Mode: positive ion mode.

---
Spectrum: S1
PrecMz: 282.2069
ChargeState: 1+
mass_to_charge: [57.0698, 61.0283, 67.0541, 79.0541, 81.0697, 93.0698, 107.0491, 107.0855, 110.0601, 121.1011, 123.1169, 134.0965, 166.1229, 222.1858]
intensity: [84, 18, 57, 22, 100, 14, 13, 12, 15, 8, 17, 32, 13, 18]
annotation: ["C4H9+", "C2H5O2+", "C5H7+", "C6H7+", "C6H9+", "C7H9+ (loss of C9H19NO3)", "C7H7O+ (loss of C9H21NO2)", "C8H11+ (loss of C8H17NO3)", "C6H8NO+ (loss of C10H20O2)", "C9H13+ (loss of C7H15NO3)", "C9H15+ (loss of C7H13NO3)", "C9H12N+ (loss of C7H16O3)", "C10H16NO+ (loss of C6H12O2)", "C14H24NO+ (loss of C2H4O2)"]
Interpretation: Likely formula C16H27NO3 ([M+H]+, ion C16H28NO3+). Retention time: 9.4 min.

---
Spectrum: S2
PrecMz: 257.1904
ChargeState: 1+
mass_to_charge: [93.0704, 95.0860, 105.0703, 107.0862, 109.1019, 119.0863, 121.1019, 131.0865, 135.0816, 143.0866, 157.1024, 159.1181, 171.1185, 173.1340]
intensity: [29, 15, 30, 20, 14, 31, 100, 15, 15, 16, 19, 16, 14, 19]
annotation: ["C7H9+ (loss of C11H16O)", "C7H11+ (loss of C11H14O)", "C8H9+ (loss of C10H16O)", "C8H11+ (loss of C10H14O)", "C8H13+ (loss of C10H12O)", "C9H11+ (loss of C9H14O)", "C9H13+ (loss of C9H12O)", null, null, null, null, null, null, null]
Interpretation: Ion formula C18H25O+; adduct and structure open. Class: Prenol lipids. Retention time: 9.4 min.

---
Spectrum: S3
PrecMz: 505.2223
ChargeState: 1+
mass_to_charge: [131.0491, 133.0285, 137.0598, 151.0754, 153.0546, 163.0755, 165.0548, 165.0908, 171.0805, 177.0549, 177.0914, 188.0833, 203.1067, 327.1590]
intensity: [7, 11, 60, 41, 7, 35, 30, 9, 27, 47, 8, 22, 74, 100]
annotation: ["C9H7O+", "C8H5O2+", "C8H9O2+", "C9H11O2+", "C8H9O3+", "C10H11O2+", "C9H9O3+", "C10H13O2+", "C12H11O+", "C10H9O3+", "C11H13O2+", "C12H12O2+•", "C13H15O2+", "C20H23O4+ (loss of C10H10O3)"]
Interpretation: Ion formula C30H33O7+; adduct and structure open. Retention time: 9.4 min.

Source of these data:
Species: Piper
Instrument: Orbitrap ID-X
Preparation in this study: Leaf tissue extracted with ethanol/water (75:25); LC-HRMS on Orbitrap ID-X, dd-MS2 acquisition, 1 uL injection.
Run details: material: leaf; extract: ethanol/water 75:25; method: LC-HRMS Orbitrap ID-X, dd-MS2, 1 uL injection
Title: Piper Plants LC-HRMS Screening
Repository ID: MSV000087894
